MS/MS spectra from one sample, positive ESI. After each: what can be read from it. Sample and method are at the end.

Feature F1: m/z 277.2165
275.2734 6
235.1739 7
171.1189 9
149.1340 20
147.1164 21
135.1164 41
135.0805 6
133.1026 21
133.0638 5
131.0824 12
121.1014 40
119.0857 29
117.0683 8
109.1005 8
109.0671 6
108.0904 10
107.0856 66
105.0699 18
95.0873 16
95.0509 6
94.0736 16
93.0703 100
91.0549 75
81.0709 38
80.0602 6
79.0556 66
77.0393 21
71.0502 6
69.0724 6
The ion is C18H29O2+. Estimated probability 1.00. Observed at 6.8 min.
Fragment ions: 71.0502: C4H7O+; 77.0393: C6H5+; 81.0709: C6H9+; 91.0549: C7H7+; 93.0703: C7H9+; 105.0699: C8H9+; 107.0856: C8H11+; 119.0857: C9H11+; 121.1014: C9H13+; 133.1026: C10H13+; 135.0805: C9H11O+; 135.1164: C10H15+; 147.1164: C11H15+

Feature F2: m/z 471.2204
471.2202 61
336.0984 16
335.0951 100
C21H36NaO10+; most likely C21H36O10 as [M+Na]+. No structure assigned. Estimated probability 0.96. Observed at 4.5 min.
Fragment ions: 335.0951: C11H20NaO10+; 471.2202: precursor

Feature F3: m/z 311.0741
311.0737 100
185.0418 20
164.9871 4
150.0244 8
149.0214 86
C12H16NaO8+; most likely C12H16O8 as [M+Na]+. No structure assigned. Estimated probability 0.99. Observed at 1.2 min.
Possible structures for C12H16O8 [M+Na]+ (probability): Cc1occc(=O)c1OC1OC(CO)C(O)C(O)C1O 10%; Glucosylisomaltol, CC(=O)c1occc1OC1OC(CO)C(O)C(O)C1O 7%; not listed 83%
Fragment ions: 149.0214: C6H6NaO3+; 185.0418: C6H10NaO5+; 311.0737: precursor

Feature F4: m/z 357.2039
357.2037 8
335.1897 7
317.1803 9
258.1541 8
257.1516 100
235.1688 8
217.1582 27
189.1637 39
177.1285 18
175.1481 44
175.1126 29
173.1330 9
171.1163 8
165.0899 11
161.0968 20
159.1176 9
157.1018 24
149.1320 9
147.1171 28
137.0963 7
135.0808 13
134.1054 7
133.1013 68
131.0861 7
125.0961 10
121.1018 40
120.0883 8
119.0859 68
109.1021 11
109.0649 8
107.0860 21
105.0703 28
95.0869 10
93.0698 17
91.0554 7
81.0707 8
C20H30NaO4+; most likely C20H30O4 as [M+Na]+. No structure assigned. Estimated probability 0.90. Observed at 7.2 min.
Possible structures for C20H30O4 [M+Na]+ (probability): Crispanone, CC=C(C)C(=O)OC1C=C(C)CCC2(O)C(C(C)C)CC(=O)C12C 18%; Lapidine, CC=C(C)C(=O)OC1CC(C)=CC(=O)C2(C)CCC(O)(C(C)C)C12 9%; not listed 73%
Fragment ions: 81.0707: C6H9+; 91.0554: C7H7+; 93.0698: C7H9+; 105.0703: C8H9+; 107.0860: C8H11+; 109.0649: C7H9O+; 109.1021: C8H13+; 119.0859: C9H11+; 121.1018: C9H13+; 125.0961: C8H13O+; 131.0861: C10H11+; 133.1013: C10H13+; 135.0808: C9H11O+; 137.0963: C9H13O+; 147.1171: C11H15+; 157.1018: C12H13+; 159.1176: C12H15+; 161.0968: C11H13O+; 165.0899: C8H14NaO2+; 173.1330: C13H17+; 175.1126: C12H15O+; 175.1481: C13H19+; 177.1285: C12H17O+; 189.1637: C14H21+; 257.1516: C15H22NaO2+; 357.2037: precursor

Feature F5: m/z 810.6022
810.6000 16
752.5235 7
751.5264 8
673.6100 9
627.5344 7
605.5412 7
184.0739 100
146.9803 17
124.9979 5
The ion is C44H86NNaO8P+. Estimated probability 0.95. Observed at 8.9 min.
Fragment ions: 627.5344: C39H72NaO4+; 751.5264: C41H77NaO8P+ loss of C3H9N; 752.5235: C40H76NNaO8P+ loss of C4H10; 810.6000: precursor

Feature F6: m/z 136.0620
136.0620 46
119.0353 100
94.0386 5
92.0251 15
The ion is C5H6N5+. Estimated probability 1.00. Observed at 0.6 min.
Fragment ions: 92.0251: C4H2N3+ loss of CH4N2; 119.0353: C5H3N4+ loss of NH3; 136.0620: precursor

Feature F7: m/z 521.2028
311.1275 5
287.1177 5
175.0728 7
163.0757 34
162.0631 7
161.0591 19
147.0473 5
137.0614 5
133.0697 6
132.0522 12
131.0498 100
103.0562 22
[M+H-H2O]+ of C26H34O12; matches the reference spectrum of COc1ccc(C(OC2OC(CO)C(O)C(O)C2O)C(CO)Oc2ccc(C=CCO)cc2OC)cc1O. No standard was run, so an isomer is possible. Observed at 3.6 min.
Fragment ions: 131.0498: C9H7O+; 163.0757: C10H11O2+

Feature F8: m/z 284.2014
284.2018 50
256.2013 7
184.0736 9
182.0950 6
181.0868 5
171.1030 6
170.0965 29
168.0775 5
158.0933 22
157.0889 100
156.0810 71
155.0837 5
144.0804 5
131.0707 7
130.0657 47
C19H26NO+; most likely C19H25NO as [M+H]+. No structure assigned. Estimated probability 0.93. Observed at 7.1 min.
Fragment ions: 130.0657: C9H8N+; 144.0804: C10H10N+; 156.0810: C11H10N+; 157.0889: C11H11N+•; 170.0965: C12H12N+; 284.2018: precursor

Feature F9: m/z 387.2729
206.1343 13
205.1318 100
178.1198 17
The ion is C20H36N4NaO2+. Estimated probability 0.98. Observed at 4.4 min.
Fragment ions: 205.1318: C10H18N2NaO+

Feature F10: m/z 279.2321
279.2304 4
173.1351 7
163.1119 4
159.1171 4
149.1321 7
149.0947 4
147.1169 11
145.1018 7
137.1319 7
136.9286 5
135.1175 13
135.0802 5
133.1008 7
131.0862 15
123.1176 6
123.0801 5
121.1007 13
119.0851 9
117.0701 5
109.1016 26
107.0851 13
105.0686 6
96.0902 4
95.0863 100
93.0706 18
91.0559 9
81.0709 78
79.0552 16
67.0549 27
The ion is C18H31O2+. Estimated probability 1.00. Observed at 7.2 min.
Fragment ions: 67.0549: C5H7+; 79.0552: C6H7+; 81.0709: C6H9+; 93.0706: C7H9+; 95.0863: C7H11+; 107.0851: C8H11+; 109.1016: C8H13+; 117.0701: C9H9+; 119.0851: C9H11+; 121.1007: C9H13+; 123.0801: C8H11O+; 123.1176: C9H15+; 131.0862: C10H11+; 133.1008: C10H13+; 135.0802: C9H11O+; 135.1175: C10H15+; 145.1018: C11H13+; 147.1169: C11H15+; 149.1321: C11H17+; 163.1119: C11H15O+; 279.2304: precursor

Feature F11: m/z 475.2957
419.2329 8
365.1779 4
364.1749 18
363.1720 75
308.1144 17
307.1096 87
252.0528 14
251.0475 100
C28H44O4P+; most likely C28H43O4P as [M+H]+. No structure assigned. Estimated probability 0.90. Observed at 8.5 min.
Possible structures for C28H43O4P [M+H]+ (probability): bis(2,4-ditert-butylphenyl) hydrogen phosphate, CC(C)(C)c1ccc(OP(=O)(O)Oc2ccc(C(C)(C)C)cc2C(C)(C)C)c(C(C)(C)C)c1 30%; bis(2,6-ditert-butylphenyl) hydrogen phosphate, CC(C)(C)c1cccc(C(C)(C)C)c1OP(=O)(O)Oc1c(C(C)(C)C)cccc1C(C)(C)C 7%; CC(C)(C)CC(C)(C)c1ccc(OP(=O)(O)Oc2ccc(C(C)(C)CC(C)(C)C)cc2)cc1 4%; bis(3,5-ditert-butylphenyl) hydrogen phosphate, CC(C)(C)c1cc(OP(=O)(O)Oc2cc(C(C)(C)C)cc(C(C)(C)C)c2)cc(C(C)(C)C)c1 3%; not listed 56%
Fragment ions: 251.0475: C12H12O4P+; 307.1096: C16H20O4P+; 363.1720: C20H28O4P+

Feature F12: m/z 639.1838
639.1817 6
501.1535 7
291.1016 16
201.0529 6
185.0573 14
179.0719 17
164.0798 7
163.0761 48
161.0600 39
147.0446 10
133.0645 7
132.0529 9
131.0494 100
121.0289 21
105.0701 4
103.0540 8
C34H32NaO11+; most likely C34H32O11 as [M+Na]+. No structure assigned. Estimated probability 0.97. Observed at 6.0 min.
Possible structures for C34H32O11 [M+Na]+ (probability): COc1cc(C(O)C(COC(=O)c2ccc(O)cc2)Oc2ccc(C=CCOC(=O)c3ccc(O)cc3)cc2OC)ccc1O (in silico) 16%; COc1ccc(C(O)C(COC(=O)c2ccc(O)cc2)Oc2ccc(C=CCOC(=O)c3ccc(O)cc3)cc2OC)cc1O (in silico) 8%; not listed 76%
Fragment ions: 103.0540: C8H7+; 105.0701: C8H9+; 121.0289: C7H5O2+; 131.0494: C9H7O+; 133.0645: C9H9O+; 147.0446: C9H7O2+; 161.0600: C10H9O2+; 163.0761: C10H11O2+; 185.0573: C10H10NaO2+; 201.0529: C10H10NaO3+; 291.1016: C19H15O3+; 501.1535: C27H26NaO8+; 639.1817: precursor

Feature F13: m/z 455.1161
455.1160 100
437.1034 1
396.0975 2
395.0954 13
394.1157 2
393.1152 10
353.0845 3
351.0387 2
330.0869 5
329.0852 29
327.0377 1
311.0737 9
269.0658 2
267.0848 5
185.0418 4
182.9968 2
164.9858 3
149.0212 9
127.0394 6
Neutral formula C18H24O12 ([M+Na]+); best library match Licoagroside B, SMILES Cc1occc(=O)c1OC1OC(COC(=O)CC(C)(O)CC(=O)O)C(O)C(O)C1O. Stereochemistry is not determined. Observed at 3.4 min.
Fragment ions: 127.0394: C6H7O3+; 149.0212: C6H6NaO3+; 185.0418: C6H10NaO5+; 267.0848: C11H16NaO6+; 269.0658: C12H13O7+; 311.0737: C12H16NaO8+; 329.0852: C12H18NaO9+; 353.0845: C14H18NaO9+; 395.0954: C16H20NaO10+ loss of C2H4O2; 455.1160: precursor

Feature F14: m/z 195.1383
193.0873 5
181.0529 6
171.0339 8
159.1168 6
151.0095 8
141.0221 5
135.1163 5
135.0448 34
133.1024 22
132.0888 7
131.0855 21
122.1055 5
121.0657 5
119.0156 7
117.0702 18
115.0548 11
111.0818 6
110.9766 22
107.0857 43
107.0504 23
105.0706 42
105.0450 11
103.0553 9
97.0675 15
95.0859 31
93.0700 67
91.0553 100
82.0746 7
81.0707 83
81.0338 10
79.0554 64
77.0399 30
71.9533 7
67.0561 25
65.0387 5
The ion is C12H19O2+. Estimated probability 1.00. Observed at 5.3 min.
Fragment ions: 65.0387: C5H5+; 79.0554: C6H7+; 81.0338: C5H5O+; 81.0707: C6H9+; 91.0553: C7H7+; 93.0700: C7H9+; 95.0859: C7H11+; 103.0553: C8H7+ loss of C4H12O2; 105.0706: C8H9+ loss of C4H10O2; 107.0504: C7H7O+ loss of C5H12O; 107.0857: C8H11+ loss of C4H8O2; 111.0818: C7H11O+ loss of C5H8O; 115.0548: C9H7+ loss of C3H12O2; 117.0702: C9H9+ loss of C3H10O2; 121.0657: C8H9O+ loss of C4H10O; 131.0855: C10H11+ loss of C2H8O2; 133.1024: C10H13+ loss of C2H6O2; 135.1163: C10H15+ loss of C2H4O2; 159.1168: C12H15+ loss of 2 H2O

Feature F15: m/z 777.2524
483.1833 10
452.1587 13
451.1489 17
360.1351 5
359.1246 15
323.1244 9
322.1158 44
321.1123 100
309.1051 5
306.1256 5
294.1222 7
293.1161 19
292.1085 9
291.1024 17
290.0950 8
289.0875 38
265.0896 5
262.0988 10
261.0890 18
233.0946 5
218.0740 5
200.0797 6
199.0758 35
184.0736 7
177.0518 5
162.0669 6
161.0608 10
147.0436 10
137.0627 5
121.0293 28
No annotation. Observed at 6.6 min.

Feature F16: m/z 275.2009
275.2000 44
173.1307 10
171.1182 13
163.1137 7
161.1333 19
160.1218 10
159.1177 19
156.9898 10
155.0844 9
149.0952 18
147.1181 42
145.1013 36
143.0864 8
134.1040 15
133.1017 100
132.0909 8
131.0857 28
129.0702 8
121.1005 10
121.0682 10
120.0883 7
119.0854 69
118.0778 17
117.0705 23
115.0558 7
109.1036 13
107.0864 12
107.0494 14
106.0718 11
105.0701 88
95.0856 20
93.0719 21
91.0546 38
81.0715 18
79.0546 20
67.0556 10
The ion is C18H27O2+. Estimated probability 1.00. Observed at 5.1 min.
Fragment ions: 79.0546: C6H7+; 91.0546: C7H7+; 95.0856: C7H11+; 105.0701: C8H9+; 107.0494: C7H7O+; 107.0864: C8H11+; 117.0705: C9H9+; 118.0778: C9H10+•; 119.0854: C9H11+; 129.0702: C10H9+; 131.0857: C10H11+; 133.1017: C10H13+; 143.0864: C11H11+; 145.1013: C11H13+; 147.1181: C11H15+; 159.1177: C12H15+; 161.1333: C12H17+; 171.1182: C13H15+; 275.2000: precursor

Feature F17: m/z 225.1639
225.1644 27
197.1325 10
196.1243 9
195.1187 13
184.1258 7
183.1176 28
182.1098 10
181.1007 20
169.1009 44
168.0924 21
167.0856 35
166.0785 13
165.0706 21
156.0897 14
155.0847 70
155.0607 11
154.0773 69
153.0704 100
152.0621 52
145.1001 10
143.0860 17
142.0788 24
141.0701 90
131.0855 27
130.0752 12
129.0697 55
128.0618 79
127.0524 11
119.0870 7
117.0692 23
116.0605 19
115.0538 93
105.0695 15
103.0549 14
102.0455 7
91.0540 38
The ion is C17H21+. Estimated probability 1.00. Observed at 7.1 min.
Fragment ions: 91.0540: C7H7+; 103.0549: C8H7+; 105.0695: C8H9+; 115.0538: C9H7+; 128.0618: C10H8+•; 129.0697: C10H9+ loss of C7H12; 131.0855: C10H11+ loss of C7H10; 141.0701: C11H9+ loss of C6H12; 142.0788: C11H10+•; 143.0860: C11H11+ loss of C6H10; 153.0704: C12H9+ loss of C5H12; 154.0773: C12H10+•; 167.0856: C13H11+ loss of C4H10; 169.1009: C13H13+ loss of C4H8; 182.1098: C14H14+•; 183.1176: C14H15+ loss of C3H6; 197.1325: C15H17+ loss of C2H4; 225.1644: precursor

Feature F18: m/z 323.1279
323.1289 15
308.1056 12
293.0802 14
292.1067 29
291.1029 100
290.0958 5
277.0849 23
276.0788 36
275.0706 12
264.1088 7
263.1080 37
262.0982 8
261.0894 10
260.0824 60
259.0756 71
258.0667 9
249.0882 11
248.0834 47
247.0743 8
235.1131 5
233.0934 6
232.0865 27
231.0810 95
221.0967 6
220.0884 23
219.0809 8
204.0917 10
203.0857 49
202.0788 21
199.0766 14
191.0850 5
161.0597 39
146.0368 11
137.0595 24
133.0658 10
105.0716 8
Level 3: related to the [M+H]+ ion of Terphenyllin, COc1cc(-c2ccc(O)cc2)c(OC)c(O)c1-c1ccc(O)cc1, with -O (-15.9949 Da). (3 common, 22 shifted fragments) That gives C20H18O4 ([M+H]+). The link is tentative. Observed at 6.4 min.
Fragment ions: 161.0597: C10H9O2+; 202.0788: C16H10+•; 203.0857: C16H11+; 219.0809: C16H11O+; 220.0884: C16H12O+•; 231.0810: C17H11O+ loss of C3H8O3; 248.0834: C17H12O2+•; 259.0756: C18H11O2+ loss of C2H8O2; 263.1080: C18H15O2+ loss of C2H4O2; 275.0706: C18H11O3+ loss of C2H8O; 276.0788: C18H12O3+•; 291.1029: C19H15O3+ loss of CH4O; 308.1056: C19H16O4+•; 323.1289: precursor

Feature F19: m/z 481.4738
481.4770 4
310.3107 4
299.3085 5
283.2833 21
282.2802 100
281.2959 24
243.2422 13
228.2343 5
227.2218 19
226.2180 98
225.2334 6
C30H61N2O2+; most likely C30H60N2O2 as [M+H]+. No structure assigned. Estimated probability 0.97. Observed at 10.5 min.
Possible structures for C30H60N2O2 [M+H]+ (probability): CCCCCCCCCCCCCCCC(=O)NCCNC(=O)CCCCCCCCCCC (in silico) 18%; not listed 82%
Fragment ions: 225.2334: C14H29N2+; 226.2180: C14H28NO+; 281.2959: C18H37N2+; 282.2802: C18H36NO+; 310.3107: C20H40NO+; 481.4770: precursor

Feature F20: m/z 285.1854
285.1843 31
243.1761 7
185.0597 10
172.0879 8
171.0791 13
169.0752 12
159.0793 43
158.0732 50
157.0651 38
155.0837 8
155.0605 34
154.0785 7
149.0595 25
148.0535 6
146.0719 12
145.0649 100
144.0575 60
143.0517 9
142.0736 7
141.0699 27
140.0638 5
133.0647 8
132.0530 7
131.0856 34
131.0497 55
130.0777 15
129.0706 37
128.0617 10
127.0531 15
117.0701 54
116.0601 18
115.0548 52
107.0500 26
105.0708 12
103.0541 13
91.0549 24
The ion is C19H25O2+. Estimated probability 1.00. Observed at 7.9 min.
Fragment ions: 91.0549: C7H7+; 103.0541: C8H7+; 105.0708: C8H9+; 107.0500: C7H7O+; 115.0548: C9H7+; 117.0701: C9H9+; 129.0706: C10H9+; 130.0777: C10H10+•; 131.0497: C9H7O+; 131.0856: C10H11+; 133.0647: C9H9O+; 141.0699: C11H9+; 144.0575: C10H8O+•; 145.0649: C10H9O+; 149.0595: C9H9O2+; 157.0651: C11H9O+; 158.0732: C11H10O+•; 185.0597: C12H9O2+; 243.1761: C17H23O+ loss of C2H2O; 285.1843: precursor

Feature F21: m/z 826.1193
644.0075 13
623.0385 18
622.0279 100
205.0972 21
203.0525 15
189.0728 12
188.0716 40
No annotation. Observed at 1.7 min.

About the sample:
Source given for the study: food metagenome
Acquired on: maXis
Preparation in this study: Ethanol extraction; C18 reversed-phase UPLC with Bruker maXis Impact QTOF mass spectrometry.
Method: C18 RP-UPLC, Bruker maXis Impact QTOF
Extract: ethanol
Material: food
Data set: ONR - Human Diet - QTOF
